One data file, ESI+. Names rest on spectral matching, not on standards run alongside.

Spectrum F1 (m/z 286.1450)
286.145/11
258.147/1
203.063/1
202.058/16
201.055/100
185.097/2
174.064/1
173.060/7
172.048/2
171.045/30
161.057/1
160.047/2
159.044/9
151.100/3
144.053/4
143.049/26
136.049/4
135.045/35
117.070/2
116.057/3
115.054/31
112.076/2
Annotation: [M+H]+ of Piperine (C17H19NO3); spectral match. O=C(C=CC=Cc1ccc2c(c1)OCO2)N1CCCCC1 A positional isomer or stereoisomer could give the same spectrum. (Alkaloids and derivatives). RT = 7.6 min.
Assigned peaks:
  112.076 = C6H10NO+ (*C(=O)N1CCCCC1)
  115.054 = C9H7+
  117.070 = C9H9+
  135.045 = C8H7O2+
  143.049 = C10H7O+
  159.044 = C10H7O2+
  171.045 = C11H7O2+
  173.060 = C11H9O2+ (*C=CC=Cc1ccc2c(c1)OCO2)
  185.097 = C13H13O+
  201.055 = C12H9O3+ (*C(=O)C=CC=Cc1ccc2c(c1)OCO2)
  258.147 = C16H20NO2+
  286.145 = C17H20NO3+ precursor

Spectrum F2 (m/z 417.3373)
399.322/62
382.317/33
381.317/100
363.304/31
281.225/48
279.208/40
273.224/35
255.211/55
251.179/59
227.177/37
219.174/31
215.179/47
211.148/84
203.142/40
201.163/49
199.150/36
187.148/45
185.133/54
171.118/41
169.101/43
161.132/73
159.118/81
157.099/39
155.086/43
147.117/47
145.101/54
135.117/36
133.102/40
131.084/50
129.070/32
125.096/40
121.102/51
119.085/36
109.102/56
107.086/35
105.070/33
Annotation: Best ion formula, uncertain: C27H45O3+. RT = 7.6 min.
Assigned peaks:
  105.070 = C8H9+
  107.086 = C8H11+
  109.102 = C8H13+
  119.085 = C9H11+
  121.102 = C9H13+
  125.096 = C8H13O+
  129.070 = C10H9+
  133.102 = C10H13+
  135.117 = C10H15+
  145.101 = C11H13+
  147.117 = C11H15+
  155.086 = C12H11+
  159.118 = C12H15+
  161.132 = C12H17+
  169.101 = C13H13+
  171.118 = C13H15+
  185.133 = C14H17+
  187.148 = C14H19+
  199.150 = C15H19+
  201.163 = C15H21+
  203.142 = C14H19O+
  211.148 = C16H19+
  215.179 = C16H23+
  219.174 = C15H23O+
  255.211 = C19H27+
  273.224 = C19H29O+
  363.304 = C27H39+
  381.317 = C27H41O+

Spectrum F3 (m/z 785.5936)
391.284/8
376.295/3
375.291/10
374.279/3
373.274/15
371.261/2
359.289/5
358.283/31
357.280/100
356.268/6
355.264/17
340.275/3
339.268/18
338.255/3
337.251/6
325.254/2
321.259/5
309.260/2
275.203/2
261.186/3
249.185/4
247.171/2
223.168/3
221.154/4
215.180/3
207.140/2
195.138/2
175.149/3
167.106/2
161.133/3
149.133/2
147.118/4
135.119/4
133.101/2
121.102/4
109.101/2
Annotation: Composition C48H81O8+; not identified further. Class: Steroids and steroid derivatives. RT = 7.8 min.
Assigned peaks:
  321.259 = C24H33+
  337.251 = C24H33O+
  339.268 = C24H35O+
  355.264 = C24H35O2+
  357.280 = C24H37O2+
  373.274 = C24H37O3+
  375.291 = C24H39O3+
  391.284 = C24H39O4+
Ranked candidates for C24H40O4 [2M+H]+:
  Deoxycholic acid, CC(CCC(=O)O)C1CCC2C3CCC4CC(O)CCC4(C)C3CC(O)C12C 0.30
  ChenoDeoxyCholic acid, CC(CCC(=O)O)C1CCC2C3C(O)CC4CC(O)CCC4(C)C3CCC12C 0.13
  Hyodeoxycholic acid, CC(CCC(=O)O)C1CCC2C3CC(O)C4CC(O)CCC4(C)C3CCC12C 0.05
  CC(CCC(=O)O)C1CCC2C3CCC4CC(O)CCC4(C)C3C(O)CC12C 0.04
  1beta,3alpha-Dihydroxy-5beta-cholan-24-oic Acid, CC(CCC(=O)O)C1CCC2C3CCC4CC(O)CC(O)C4(C)C3CCC12C 0.03
  not listed 0.45

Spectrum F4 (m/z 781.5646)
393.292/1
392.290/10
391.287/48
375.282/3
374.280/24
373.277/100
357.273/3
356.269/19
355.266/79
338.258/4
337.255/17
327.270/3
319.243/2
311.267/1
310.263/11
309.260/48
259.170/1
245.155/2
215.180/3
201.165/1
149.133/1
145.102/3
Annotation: Composition C48H77O8+; not identified further. Class: Steroids and steroid derivatives. RT = 7.8 min.
Assigned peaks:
  309.260 = C23H33+
  337.255 = C24H33O+
  355.266 = C24H35O2+
  373.277 = C24H37O3+
  391.287 = C24H39O4+

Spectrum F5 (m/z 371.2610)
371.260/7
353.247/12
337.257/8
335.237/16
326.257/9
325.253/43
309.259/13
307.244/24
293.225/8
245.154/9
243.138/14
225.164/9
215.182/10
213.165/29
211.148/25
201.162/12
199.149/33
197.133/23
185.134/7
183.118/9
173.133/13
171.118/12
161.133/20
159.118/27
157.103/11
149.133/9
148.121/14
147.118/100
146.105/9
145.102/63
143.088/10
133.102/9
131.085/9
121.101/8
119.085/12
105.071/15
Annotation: Composition C24H35O3+; not identified further. Class: Steroids and steroid derivatives. RT = 7.9 min.
Assigned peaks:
  105.071 = C8H9+
  119.085 = C9H11+
  121.101 = C9H13+
  131.085 = C10H11+
  133.102 = C10H13+
  145.102 = C11H13+
  147.118 = C11H15+
  149.133 = C11H17+
  157.103 = C12H13+
  159.118 = C12H15+
  161.133 = C12H17+
  171.118 = C13H15+
  173.133 = C13H17+
  183.118 = C14H15+
  185.134 = C14H17+
  197.133 = C15H17+
  199.149 = C15H19+
  201.162 = C15H21+
  211.148 = C16H19+
  213.165 = C16H21+
  215.182 = C16H23+
  225.164 = C17H21+
  243.138 = C16H19O2+
  245.154 = C16H21O2+
  293.225 = C22H29+
  307.244 = C23H31+
  309.259 = C23H33+
  325.253 = C23H33O+
  335.237 = C24H31O+
  353.247 = C24H33O2+
  371.260 = C24H35O3+ precursor

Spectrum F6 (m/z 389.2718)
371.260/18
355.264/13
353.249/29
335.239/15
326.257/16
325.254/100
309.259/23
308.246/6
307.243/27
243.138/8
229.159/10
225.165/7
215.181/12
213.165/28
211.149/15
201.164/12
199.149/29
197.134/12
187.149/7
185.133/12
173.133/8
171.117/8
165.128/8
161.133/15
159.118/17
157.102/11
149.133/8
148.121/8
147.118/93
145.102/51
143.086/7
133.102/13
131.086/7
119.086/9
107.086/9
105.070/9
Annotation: Composition C24H37O4+; not identified further. Class: Steroids and steroid derivatives. RT = 8.0 min.
Assigned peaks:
  105.070 = C8H9+
  107.086 = C8H11+
  119.086 = C9H11+
  131.086 = C10H11+
  133.102 = C10H13+
  143.086 = C11H11+
  145.102 = C11H13+
  147.118 = C11H15+
  149.133 = C11H17+
  157.102 = C12H13+
  159.118 = C12H15+
  161.133 = C12H17+
  165.128 = C11H17O+
  171.117 = C13H15+
  173.133 = C13H17+
  185.133 = C14H17+
  187.149 = C14H19+
  197.134 = C15H17+
  199.149 = C15H19+
  201.164 = C15H21+
  211.149 = C16H19+
  213.165 = C16H21+
  215.181 = C16H23+
  225.165 = C17H21+
  229.159 = C16H21O+
  243.138 = C16H19O2+
  307.243 = C23H31+
  309.259 = C23H33+
  325.254 = C23H33O+
  335.239 = C24H31O+
  353.249 = C24H33O2+
  371.260 = C24H35O3+

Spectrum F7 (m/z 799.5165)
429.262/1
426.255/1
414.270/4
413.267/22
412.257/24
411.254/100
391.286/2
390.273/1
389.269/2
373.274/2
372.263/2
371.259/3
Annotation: Composition C48H72NaO8+; not identified further. Class: Steroids and steroid derivatives. RT = 8.0 min

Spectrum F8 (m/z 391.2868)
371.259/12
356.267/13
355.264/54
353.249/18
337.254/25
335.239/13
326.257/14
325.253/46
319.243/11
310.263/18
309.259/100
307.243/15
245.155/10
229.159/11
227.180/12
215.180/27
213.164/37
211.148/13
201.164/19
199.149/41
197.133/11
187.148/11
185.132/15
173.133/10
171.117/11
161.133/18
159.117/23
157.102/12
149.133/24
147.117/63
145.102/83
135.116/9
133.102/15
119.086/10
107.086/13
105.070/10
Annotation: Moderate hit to 12-Ketolithocholic acid, CC(CCC(=O)O)C1CCC2C3CCC4CC(O)CCC4(C)C3CC(=O)C12C; C24H38O4 as [M+H]+. The formula is firmer than the structure. Class: Lipids and lipid-like molecules / Steroids and steroid derivatives. RT = 8.0 min.
Assigned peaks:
  105.070 = C8H9+
  107.086 = C8H11+
  119.086 = C9H11+
  133.102 = C10H13+
  135.116 = C10H15+
  145.102 = C11H13+
  147.117 = C11H15+
  149.133 = C11H17+
  157.102 = C12H13+
  159.117 = C12H15+
  161.133 = C12H17+
  171.117 = C13H15+
  173.133 = C13H17+
  185.132 = C14H17+
  187.148 = C14H19+
  199.149 = C15H19+
  201.164 = C15H21+
  213.164 = C16H21+
  215.180 = C16H23+
  227.180 = C17H23+
  229.159 = C16H21O+
  245.155 = C16H21O2+
  309.259 = C23H33+
  319.243 = C24H31+
  337.254 = C24H33O+
  355.264 = C24H35O2+

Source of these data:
Listed for the study as a whole: Homo sapiens, Rattus norvegicus
Acquired on: maXis
Preparation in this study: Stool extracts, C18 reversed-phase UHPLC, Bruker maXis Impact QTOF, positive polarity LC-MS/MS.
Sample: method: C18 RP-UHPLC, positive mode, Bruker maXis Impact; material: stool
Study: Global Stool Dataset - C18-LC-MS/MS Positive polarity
